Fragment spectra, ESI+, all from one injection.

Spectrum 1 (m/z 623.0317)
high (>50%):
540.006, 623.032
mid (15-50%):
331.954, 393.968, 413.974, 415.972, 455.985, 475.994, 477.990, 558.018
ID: Unassigned. Retention 10.8 min.

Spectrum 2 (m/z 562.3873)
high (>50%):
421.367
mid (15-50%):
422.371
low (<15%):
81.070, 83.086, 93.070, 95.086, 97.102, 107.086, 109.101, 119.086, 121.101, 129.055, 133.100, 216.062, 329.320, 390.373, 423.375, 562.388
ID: Lipid: LPE 24:2 (C29H56NO7P, [M+H]+). Retention 14.5 min.
Peaks:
562.388 = C29H57NO7P+ (precursor)
421.367 = C27H49O3+
329.320 = C24H41+
129.055 = C6H9O3+
109.101 = C8H13+
95.086 = C7H11+
83.086 = C6H11+
81.070 = C6H9+

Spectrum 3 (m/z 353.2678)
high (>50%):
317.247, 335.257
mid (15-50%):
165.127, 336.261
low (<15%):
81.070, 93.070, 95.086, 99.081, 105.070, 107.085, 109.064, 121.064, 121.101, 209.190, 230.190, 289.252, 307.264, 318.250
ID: C21H37O4+; most likely C21H36O4 as [M+H]+. No structure assigned. (p = 0.89). Retention 11.7 min.
Peaks:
335.257 = C21H35O3+ (loss of H2O)
317.247 = C21H33O2+ (loss of 2 H2O)
307.264 = C20H35O2+ (loss of CH2O2)
289.252 = C20H33O+ (loss of CH2O2 + H2O)
209.190 = C14H25O+
165.127 = C11H17O+
121.101 = C9H13+
121.064 = C8H9O+
109.064 = C7H9O+
107.085 = C8H11+
105.070 = C8H9+
99.081 = C6H11O+
95.086 = C7H11+
93.070 = C7H9+
81.070 = C6H9+

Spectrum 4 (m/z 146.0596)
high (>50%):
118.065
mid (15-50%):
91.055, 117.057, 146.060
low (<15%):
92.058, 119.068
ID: Ion formula C9H8NO+; adduct and structure open. (p = 1.00). Retention 5.2 min.
Peaks:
146.060 = C9H8NO+ (precursor)
118.065 = C8H8N+ (loss of CO)
117.057 = C8H7N+•
91.055 = C7H7+ (loss of C2HNO)

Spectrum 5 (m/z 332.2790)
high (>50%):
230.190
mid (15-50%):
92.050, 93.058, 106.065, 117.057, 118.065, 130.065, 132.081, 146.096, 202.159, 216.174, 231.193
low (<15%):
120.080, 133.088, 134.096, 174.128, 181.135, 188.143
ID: Formula only (level 4): C18H37NO4, [M+H]+. Retention 7.8 min.
Peaks:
118.065 = C8H8N+
106.065 = C7H8N+
93.058 = C6H7N+•
92.050 = C6H6N+

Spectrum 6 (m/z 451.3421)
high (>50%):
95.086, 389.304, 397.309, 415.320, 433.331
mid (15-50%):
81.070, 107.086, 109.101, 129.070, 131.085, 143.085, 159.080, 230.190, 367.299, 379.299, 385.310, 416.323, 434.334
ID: Ion formula C27H47O5+; adduct and structure open. (p = 1.00). Retention 8.3 min.
Peaks:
433.331 = C27H45O4+ (loss of H2O)
415.320 = C27H43O3+ (loss of 2 H2O)
397.309 = C27H41O2+ (loss of 3 H2O)
389.304 = C25H41O3+ (loss of C2H6O2)
385.310 = C26H41O2+ (loss of CH6O3)
379.299 = C27H39O+ (loss of H8O4)
367.299 = C26H39O+ (loss of CH8O4)
159.080 = C11H11O+
143.085 = C11H11+
131.085 = C10H11+
129.070 = C10H9+
109.101 = C8H13+
107.086 = C8H11+
95.086 = C7H11+
81.070 = C6H9+

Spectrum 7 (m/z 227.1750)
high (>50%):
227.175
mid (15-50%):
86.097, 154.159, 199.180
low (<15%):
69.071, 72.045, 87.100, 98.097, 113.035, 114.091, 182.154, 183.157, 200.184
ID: Ion formula C12H23N2O2+; adduct and structure open. (p = 1.00). Retention 5.8 min.
Peaks:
227.175 = C12H23N2O2+ (precursor)
199.180 = C11H23N2O+ (loss of CO)
182.154 = C11H20NO+ (loss of CH3NO)
154.159 = C10H20N+ (loss of C2H3NO2)
114.091 = C6H12NO+
113.035 = C4H5N2O2+
98.097 = C6H12N+
86.097 = C5H12N+
72.045 = C3H6NO+

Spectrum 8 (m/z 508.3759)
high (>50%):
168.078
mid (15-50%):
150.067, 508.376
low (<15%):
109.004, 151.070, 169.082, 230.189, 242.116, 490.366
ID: Ion formula C26H55NO6P+; adduct and structure open. (p = 0.99). Retention 11.9 min.
Possible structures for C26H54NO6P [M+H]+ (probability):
CCCCCCCCCCCCCCCCCC(=O)OCC(O)COP(=O)([O-])CC[N+](C)(C)C (in silico) 0.14
CCCCCCCCCCCCCCCCOCC(COP(=O)([O-])CC[N+](C)(C)C)OC(C)=O 0.04
none of these 0.82
Peaks:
508.376 = C26H55NO6P+ (precursor)
168.078 = C5H15NO3P+

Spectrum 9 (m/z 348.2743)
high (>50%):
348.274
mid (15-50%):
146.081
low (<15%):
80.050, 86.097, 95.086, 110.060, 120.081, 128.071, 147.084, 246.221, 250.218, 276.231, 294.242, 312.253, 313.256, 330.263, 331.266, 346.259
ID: C18H38NO5+; most likely C18H37NO5 as [M+H]+. No structure assigned. (p = 0.96). Retention 5.7 min.
Peaks:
348.274 = C18H38NO5+ (precursor)
330.263 = C18H36NO4+ (loss of H2O)
312.253 = C18H34NO3+ (loss of 2 H2O)
294.242 = C18H32NO2+ (loss of 3 H2O)
246.221 = C17H28N+
146.081 = C6H12NO3+
128.071 = C6H10NO2+
110.060 = C6H8NO+
95.086 = C7H11+
86.097 = C5H12N+
80.050 = C5H6N+

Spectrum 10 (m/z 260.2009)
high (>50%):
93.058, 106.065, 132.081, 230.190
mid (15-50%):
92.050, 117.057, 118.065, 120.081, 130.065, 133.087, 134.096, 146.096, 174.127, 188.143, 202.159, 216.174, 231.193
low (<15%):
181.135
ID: Ion formula probably C17H26NO+. (p = 0.79). Retention 8.1 min.
Peaks:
130.065 = C9H8N+
118.065 = C8H8N+
117.057 = C8H7N+•
106.065 = C7H8N+
93.058 = C6H7N+•
92.050 = C6H6N+

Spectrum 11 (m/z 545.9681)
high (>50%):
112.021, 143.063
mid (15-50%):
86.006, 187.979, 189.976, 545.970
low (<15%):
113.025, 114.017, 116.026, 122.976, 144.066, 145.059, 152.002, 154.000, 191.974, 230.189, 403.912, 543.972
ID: No confident match or formula. Retention 11.3 min.

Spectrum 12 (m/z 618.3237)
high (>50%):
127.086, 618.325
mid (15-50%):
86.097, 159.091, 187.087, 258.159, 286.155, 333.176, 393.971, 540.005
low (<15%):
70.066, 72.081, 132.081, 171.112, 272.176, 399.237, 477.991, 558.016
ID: C29H44N7O8+; most likely C29H43N7O8 as [M+H]+. No structure assigned. (p = 0.96). Retention 5.1 min.
Peaks:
618.325 = C29H44N7O8+ (precursor)
399.237 = C21H35O7+
333.176 = C13H25N4O6+
286.155 = C16H20N3O2+
272.176 = C16H22N3O+
258.159 = C15H20N3O+
187.087 = C11H11N2O+
171.112 = C8H15N2O2+
159.091 = C10H11N2+
127.086 = C6H11N2O+
86.097 = C5H12N+
72.081 = C4H10N+

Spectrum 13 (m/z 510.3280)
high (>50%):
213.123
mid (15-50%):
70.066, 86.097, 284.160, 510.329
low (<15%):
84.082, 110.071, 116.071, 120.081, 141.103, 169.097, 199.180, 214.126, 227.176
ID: C25H44N5O6+; most likely C25H43N5O6 as [M+H]+. No structure assigned. Class: Polypeptides. (p = 1.00). Retention 4.9 min.
Peaks:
510.329 = C25H44N5O6+ (precursor)
284.160 = C13H22N3O4+
227.176 = C12H23N2O2+
213.123 = C10H17N2O3+
199.180 = C11H23N2O+
169.097 = C8H13N2O2+
141.103 = C7H13N2O+
116.071 = C5H10NO2+
110.071 = C5H8N3+
86.097 = C5H12N+
70.066 = C4H8N+

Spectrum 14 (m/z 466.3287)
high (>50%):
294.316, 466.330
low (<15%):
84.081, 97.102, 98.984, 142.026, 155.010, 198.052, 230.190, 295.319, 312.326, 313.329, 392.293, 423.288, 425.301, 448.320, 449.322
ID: C23H49NO6P+; most likely C23H48NO6P as [M+H]+. No structure assigned. Class: Glycerophospholipids. (p = 0.97). Retention 12.5 min.
Possible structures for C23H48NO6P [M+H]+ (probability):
CCCCCCCCC=CCCCCCCCCNCCOP(=O)(O)OCC(O)CO (in silico) 0.09
none of these 0.91
Peaks:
466.330 = C23H49NO6P+ (precursor)
448.320 = C23H47NO5P+ (loss of H2O)
425.301 = C21H46O6P+ (loss of C2H3N)
423.288 = C21H44O6P+ (loss of C2H5N)
392.293 = C20H43NO4P+ (loss of C3H6O2)
312.326 = C20H42NO+
294.316 = C20H40N+
155.010 = C3H8O5P+
98.984 = H4O4P+
84.081 = C5H10N+

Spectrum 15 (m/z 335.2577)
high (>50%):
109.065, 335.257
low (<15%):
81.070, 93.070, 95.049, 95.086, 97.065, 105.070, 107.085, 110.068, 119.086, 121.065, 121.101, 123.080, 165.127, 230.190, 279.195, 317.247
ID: Ion formula C21H35O3+; adduct and structure open. (p = 1.00). Retention 14.2 min.
Peaks:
335.257 = C21H35O3+ (precursor)
317.247 = C21H33O2+ (loss of H2O)
279.195 = C17H27O3+ (loss of C4H8)
165.127 = C11H17O+
123.080 = C8H11O+
121.101 = C9H13+
121.065 = C8H9O+
119.086 = C9H11+
109.065 = C7H9O+
107.085 = C8H11+
105.070 = C8H9+
97.065 = C6H9O+
95.086 = C7H11+
95.049 = C6H7O+
93.070 = C7H9+
81.070 = C6H9+

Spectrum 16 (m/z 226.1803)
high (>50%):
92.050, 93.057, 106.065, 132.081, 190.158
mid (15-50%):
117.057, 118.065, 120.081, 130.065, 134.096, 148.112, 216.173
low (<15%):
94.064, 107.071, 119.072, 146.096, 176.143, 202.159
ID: Ion formula probably C13H24NO2+. This ion alone may not settle the call. (p = 0.71). Retention 7.0 min.
Peaks:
118.065 = C8H8N+
106.065 = C7H8N+
94.064 = C6H8N+
93.057 = C6H7N+•
92.050 = C6H6N+

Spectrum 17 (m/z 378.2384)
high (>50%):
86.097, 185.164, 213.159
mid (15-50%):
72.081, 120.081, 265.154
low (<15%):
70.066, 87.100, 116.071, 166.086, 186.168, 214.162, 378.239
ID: C20H32N3O4+; most likely C20H31N3O4 as [M+H]+. No structure assigned. (p = 0.98). Retention 5.4 min.
Possible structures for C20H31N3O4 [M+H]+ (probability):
Ile-Val-Phe, CCC(C)C(N)C(=O)NC(C(=O)NC(Cc1ccccc1)C(=O)O)C(C)C 0.44
Leu-Val-Phe, CC(C)CC(N)C(=O)NC(C(=O)NC(Cc1ccccc1)C(=O)O)C(C)C 0.04
Val-Ile-Phe, CCC(C)C(NC(=O)C(N)C(C)C)C(=O)NC(Cc1ccccc1)C(=O)O 0.03
none of these 0.49
Peaks:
378.239 = C20H32N3O4+ (precursor)
265.154 = C14H21N2O3+
213.159 = C11H21N2O2+
185.164 = C10H21N2O+
166.086 = C9H12NO2+
86.097 = C5H12N+
72.081 = C4H10N+

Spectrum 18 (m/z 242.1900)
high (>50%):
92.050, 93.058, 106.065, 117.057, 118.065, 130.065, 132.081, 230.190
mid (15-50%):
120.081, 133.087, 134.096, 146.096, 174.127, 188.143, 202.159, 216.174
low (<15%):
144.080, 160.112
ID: Ion formula probably C17H24N+. This ion alone may not settle the call. (p = 0.52). Retention 7.4 min.
Peaks:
130.065 = C9H8N+
118.065 = C8H8N+
117.057 = C8H7N+•
106.065 = C7H8N+
93.058 = C6H7N+•
92.050 = C6H6N+

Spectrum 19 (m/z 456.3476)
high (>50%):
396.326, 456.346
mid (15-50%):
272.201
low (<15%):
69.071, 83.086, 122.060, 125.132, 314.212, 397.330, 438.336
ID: C29H46NO3+; most likely C29H45NO3 as [M+H]+. No structure assigned. (p = 0.80). Retention 15.0 min.
Peaks:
456.346 = C29H46NO3+ (precursor)
438.336 = C29H44NO2+ (loss of H2O)
396.326 = C27H42NO+ (loss of C2H4O2)
314.212 = C20H28NO2+
272.201 = C18H26NO+
125.132 = C9H17+
122.060 = C7H8NO+
83.086 = C6H11+
69.071 = C5H9+

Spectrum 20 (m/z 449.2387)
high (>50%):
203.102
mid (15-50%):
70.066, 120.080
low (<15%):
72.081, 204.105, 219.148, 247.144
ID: C22H33N4O6+; most likely C22H32N4O6 as [M+H]+. No structure assigned. (p = 0.98). Retention 4.3 min.
Possible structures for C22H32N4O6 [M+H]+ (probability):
CC(C)C(N)C(=O)NC(Cc1ccccc1)C(=O)N1CCCC1C(=O)NC(CO)C(=O)O (in silico) 0.21
none of these 0.79
Peaks:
247.144 = C14H19N2O2+
203.102 = C8H15N2O4+
72.081 = C4H10N+
70.066 = C4H8N+

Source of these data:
Organism: Lamellodysidea (sponge)
Method: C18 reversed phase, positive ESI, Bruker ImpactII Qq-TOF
Material: frozen sponge tissue
Extract: dichloromethane-methanol (1:1)
Setting: Solomon Islands
Dataset: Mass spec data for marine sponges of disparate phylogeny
Tags: Marine sponge, Natural products
